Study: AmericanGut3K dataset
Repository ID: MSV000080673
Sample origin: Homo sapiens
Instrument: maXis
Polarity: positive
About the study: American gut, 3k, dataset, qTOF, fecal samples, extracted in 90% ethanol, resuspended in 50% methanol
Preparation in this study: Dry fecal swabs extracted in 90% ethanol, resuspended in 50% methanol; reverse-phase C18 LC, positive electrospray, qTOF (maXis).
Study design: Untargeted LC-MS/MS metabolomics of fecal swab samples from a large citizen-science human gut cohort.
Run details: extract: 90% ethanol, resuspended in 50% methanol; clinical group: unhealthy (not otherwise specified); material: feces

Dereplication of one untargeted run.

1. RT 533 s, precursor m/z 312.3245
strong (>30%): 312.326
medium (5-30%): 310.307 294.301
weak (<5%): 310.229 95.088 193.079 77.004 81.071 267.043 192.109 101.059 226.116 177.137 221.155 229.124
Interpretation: Unknown.

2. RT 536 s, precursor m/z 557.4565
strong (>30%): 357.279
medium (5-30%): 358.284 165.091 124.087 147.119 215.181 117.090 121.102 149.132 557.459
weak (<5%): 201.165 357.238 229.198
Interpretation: Ion formula C36H61O4+; adduct and structure open. Class: Steroids and steroid derivatives.
Annotated peaks: 117.090: C6H13O2+ | 121.102: C9H13+ | 149.132: C11H17+ | 165.091: C10H13O2+ | 357.279: C24H37O2+ | 557.459: precursor

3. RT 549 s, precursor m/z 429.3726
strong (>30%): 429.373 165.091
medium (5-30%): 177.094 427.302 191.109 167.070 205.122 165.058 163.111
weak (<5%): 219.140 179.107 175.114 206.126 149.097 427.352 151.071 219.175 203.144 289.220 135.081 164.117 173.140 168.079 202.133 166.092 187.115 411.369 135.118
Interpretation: Ion formula C29H49O2+; adduct and structure open.
Annotated peaks: 135.081: C9H11O+ | 135.118: C10H15+ | 149.097: C10H13O+ | 163.111: C11H15O+ | 165.091: C10H13O2+ | 179.107: C11H15O2+ | 203.144: C14H19O+ | 205.122: C13H17O2+ | 219.175: C15H23O+ | 429.373: precursor

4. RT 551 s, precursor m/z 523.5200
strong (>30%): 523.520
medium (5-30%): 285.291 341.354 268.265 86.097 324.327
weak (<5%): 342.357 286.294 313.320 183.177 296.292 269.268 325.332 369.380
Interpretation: No annotation.

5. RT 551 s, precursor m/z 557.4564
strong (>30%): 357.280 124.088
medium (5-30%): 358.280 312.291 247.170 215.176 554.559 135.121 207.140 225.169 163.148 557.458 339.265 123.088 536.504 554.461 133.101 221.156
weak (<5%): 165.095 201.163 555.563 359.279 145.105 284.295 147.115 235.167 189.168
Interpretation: Ion formula C36H61O4+; adduct and structure open.
Annotated peaks: 133.101: C10H13+ | 163.148: C12H19+ | 201.163: C15H21+ | 247.170: C16H23O2+ | 357.280: C24H37O2+ | 557.458: precursor

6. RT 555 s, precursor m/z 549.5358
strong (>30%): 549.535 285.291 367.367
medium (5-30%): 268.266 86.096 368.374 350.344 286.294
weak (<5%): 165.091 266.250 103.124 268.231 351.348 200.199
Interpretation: Ion C35H69N2O2+, likely [M+H]+ of C35H68N2O2; structure open.
Annotated peaks: 86.096: C5H12N+ | 103.124: C5H15N2+ | 165.091: C10H13O2+ | 285.291: C17H37N2O+ | 367.367: C23H47N2O+ | 549.535: precursor
Structure candidates for C35H68N2O2 [M+H]+, most likely first: 0.15 CCCCCCCCC=CCCCCCCCC(=O)NCCCCCNC(=O)CCCCCCCCCCC (in silico) | 0.85 something else

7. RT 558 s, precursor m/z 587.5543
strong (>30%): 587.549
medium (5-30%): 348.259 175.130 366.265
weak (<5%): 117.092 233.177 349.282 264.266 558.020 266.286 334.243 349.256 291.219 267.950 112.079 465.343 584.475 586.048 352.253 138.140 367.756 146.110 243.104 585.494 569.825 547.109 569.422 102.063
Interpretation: No annotation.

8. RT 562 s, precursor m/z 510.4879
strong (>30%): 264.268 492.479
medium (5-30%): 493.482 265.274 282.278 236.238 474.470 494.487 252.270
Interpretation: Level 3: Cer 18:1;O2/14:0 | C32H63NO3 | [M+H]+.
Annotated peaks: 236.238: C16H30N+ | 264.268: C18H34N+ | 282.278: C18H36NO+ | 492.479: C32H62NO2+ (loss of H2O)

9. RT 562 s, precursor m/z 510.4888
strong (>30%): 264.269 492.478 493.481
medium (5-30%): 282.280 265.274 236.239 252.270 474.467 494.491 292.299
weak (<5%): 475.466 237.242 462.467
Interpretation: ceramide; Cer 18:1;O2/14:0; C32H63NO3; [M+H]+.
Annotated peaks: 264.269: C18H34N+ | 282.280: C18H36NO+ | 292.299: C20H38N+ | 462.467: C31H60NO+ (loss of CH4O2) | 474.467: C32H60NO+ (loss of 2 H2O) | 492.478: C32H62NO2+ (loss of H2O)

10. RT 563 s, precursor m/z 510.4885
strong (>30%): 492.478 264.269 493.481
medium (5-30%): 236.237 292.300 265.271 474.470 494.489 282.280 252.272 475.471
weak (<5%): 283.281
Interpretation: Fragments are those of a ceramide. Mass fits Cer 18:1;O2/14:0, C32H63NO3, as [M+H]+.
Annotated peaks: 236.237: C16H30N+ | 264.269: C18H34N+ | 282.280: C18H36NO+ | 292.300: C20H38N+ | 492.478: C32H62NO2+ (loss of H2O)

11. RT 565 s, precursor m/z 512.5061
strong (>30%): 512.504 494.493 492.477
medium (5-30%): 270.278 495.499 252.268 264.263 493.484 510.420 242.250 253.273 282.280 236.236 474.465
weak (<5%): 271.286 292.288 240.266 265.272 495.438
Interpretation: Ion C32H66NO3+, likely [M+H]+ of C32H65NO3; structure open. Class: Sphingolipids.
Annotated peaks: 252.268: C17H34N+ | 270.278: C17H36NO+ | 282.280: C18H36NO+ | 494.493: C32H64NO2+ (loss of H2O) | 512.504: precursor

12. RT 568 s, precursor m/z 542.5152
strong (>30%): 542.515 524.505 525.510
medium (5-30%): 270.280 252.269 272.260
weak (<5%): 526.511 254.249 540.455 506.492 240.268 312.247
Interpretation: Ion C33H68NO4+, likely [M+H]+ of C33H67NO4; structure open.
Annotated peaks: 240.268: C16H34N+ | 252.269: C17H34N+ | 270.280: C17H36NO+ | 506.492: C33H64NO2+ (loss of 2 H2O) | 524.505: C33H66NO3+ (loss of H2O) | 542.515: precursor

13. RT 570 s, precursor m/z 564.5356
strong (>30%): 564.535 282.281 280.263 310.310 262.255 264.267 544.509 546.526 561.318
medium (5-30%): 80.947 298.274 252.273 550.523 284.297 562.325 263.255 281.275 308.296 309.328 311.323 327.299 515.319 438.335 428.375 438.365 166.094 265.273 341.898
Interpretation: Cer 18:1;O2/18:1, C36H69NO3, [M+H]+; ceramide by its class-specific fragments.
Annotated peaks: 280.263: C18H34NO+ | 298.274: C18H36NO2+ | 308.296: C20H38NO+ | 310.310: C20H40NO+ | 546.526: C36H68NO2+ (loss of H2O) | 564.535: precursor

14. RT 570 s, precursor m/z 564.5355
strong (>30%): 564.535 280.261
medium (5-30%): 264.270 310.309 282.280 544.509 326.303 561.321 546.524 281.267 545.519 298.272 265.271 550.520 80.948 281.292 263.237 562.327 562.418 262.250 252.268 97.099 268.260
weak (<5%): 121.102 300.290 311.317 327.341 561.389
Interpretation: Lipid: Cer 18:1;O2/18:1 (C36H69NO3, [M+H]+).
Annotated peaks: 252.268: C17H34N+ | 263.237: C18H31O+ | 282.280: C18H36NO+ | 300.290: C18H38NO2+ | 310.309: C20H40NO+ | 546.524: C36H68NO2+ (loss of H2O) | 550.520: C35H68NO3+ (loss of CH2) | 564.535: precursor

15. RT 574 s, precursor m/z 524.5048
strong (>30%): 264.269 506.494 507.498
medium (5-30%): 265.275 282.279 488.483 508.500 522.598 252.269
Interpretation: Level 3: Cer 18:1;O2/15:0 | C33H65NO3 | [M+H]+.
Annotated peaks: 252.269: C17H34N+ | 264.269: C18H34N+ | 282.279: C18H36NO+ | 488.483: C33H62NO+ (loss of 2 H2O) | 506.494: C33H64NO2+ (loss of H2O)

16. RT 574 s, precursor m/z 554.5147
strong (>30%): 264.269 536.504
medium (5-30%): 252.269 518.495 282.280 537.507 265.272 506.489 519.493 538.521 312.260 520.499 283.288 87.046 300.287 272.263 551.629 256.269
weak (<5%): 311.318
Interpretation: Ion C34H68NO4+, likely [M+H]+ of C34H67NO4; structure open.
Annotated peaks: 252.269: C17H34N+ | 264.269: C18H34N+ | 282.280: C18H36NO+ | 536.504: C34H66NO3+ (loss of H2O)

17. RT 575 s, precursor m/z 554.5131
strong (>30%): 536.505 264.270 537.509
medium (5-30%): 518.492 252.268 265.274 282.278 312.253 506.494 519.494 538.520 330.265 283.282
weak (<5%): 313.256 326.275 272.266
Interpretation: Ion C34H68NO4+, likely [M+H]+ of C34H67NO4; structure open.
Annotated peaks: 252.268: C17H34N+ | 282.278: C18H36NO+ | 312.253: C18H34NO3+ | 330.265: C18H36NO4+ | 506.494: C33H64NO2+ (loss of CH4O2) | 518.492: C34H64NO2+ (loss of 2 H2O) | 536.505: C34H66NO3+ (loss of H2O)

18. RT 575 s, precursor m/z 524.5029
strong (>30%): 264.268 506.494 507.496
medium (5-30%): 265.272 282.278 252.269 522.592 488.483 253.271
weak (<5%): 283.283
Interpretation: Head-group and chain ions give ceramide: Cer 18:1;O2/15:0, C33H65NO3, [M+H]+.
Annotated peaks: 252.269: C17H34N+ | 264.268: C18H34N+ | 282.278: C18H36NO+ | 488.483: C33H62NO+ (loss of 2 H2O) | 506.494: C33H64NO2+ (loss of H2O)

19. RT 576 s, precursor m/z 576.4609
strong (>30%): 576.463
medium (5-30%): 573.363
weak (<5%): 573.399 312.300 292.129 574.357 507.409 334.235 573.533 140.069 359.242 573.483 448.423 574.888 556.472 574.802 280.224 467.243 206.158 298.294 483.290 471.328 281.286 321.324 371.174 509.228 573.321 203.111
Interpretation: Not annotated.

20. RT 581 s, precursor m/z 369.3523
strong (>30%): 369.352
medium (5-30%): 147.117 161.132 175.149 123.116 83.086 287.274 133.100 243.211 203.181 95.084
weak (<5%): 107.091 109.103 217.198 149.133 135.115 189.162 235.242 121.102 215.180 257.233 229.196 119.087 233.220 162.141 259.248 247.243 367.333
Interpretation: Ion formula C27H45+; adduct and structure open. May be an in-source fragment.
Annotated peaks: 83.086: C6H11+ | 121.102: C9H13+ | 123.116: C9H15+ | 133.100: C10H13+ | 147.117: C11H15+ | 149.133: C11H17+ | 161.132: C12H17+ | 162.141: C12H18+• | 215.180: C16H23+ | 229.196: C17H25+ | 235.242: C17H31+ | 243.211: C18H27+ | 369.352: precursor

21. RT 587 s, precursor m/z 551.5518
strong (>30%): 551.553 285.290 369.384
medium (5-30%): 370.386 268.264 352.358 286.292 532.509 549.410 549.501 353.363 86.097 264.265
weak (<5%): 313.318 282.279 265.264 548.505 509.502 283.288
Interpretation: Ion C35H71N2O2+, likely [M+H]+ of C35H70N2O2; structure open.
Annotated peaks: 86.097: C5H12N+ | 265.264: C17H33N2+ | 268.264: C17H34NO+ | 282.279: C18H36NO+ | 285.290: C17H37N2O+ | 352.358: C23H46NO+ | 369.384: C23H49N2O+ | 509.502: C32H65N2O2+ (loss of C3H6) | 551.553: precursor
Structure candidates for C35H70N2O2 [M+H]+, most likely first: 0.17 CCCCCCCCCCCCCCCCCC(=O)NCCCCCNC(=O)CCCCCCCCCCC (in silico) | 0.83 something else

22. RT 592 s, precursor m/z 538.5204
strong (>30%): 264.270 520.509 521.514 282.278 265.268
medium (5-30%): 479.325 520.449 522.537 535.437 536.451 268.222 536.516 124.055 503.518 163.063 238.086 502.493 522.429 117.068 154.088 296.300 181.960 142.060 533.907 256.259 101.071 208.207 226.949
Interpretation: Fragments are those of a ceramide. Mass fits Cer 18:1;O2/16:0, C34H67NO3, as [M+H]+.
Annotated peaks: 208.207: C14H26N+ | 282.278: C18H36NO+ | 520.509: C34H66NO2+ (loss of H2O)
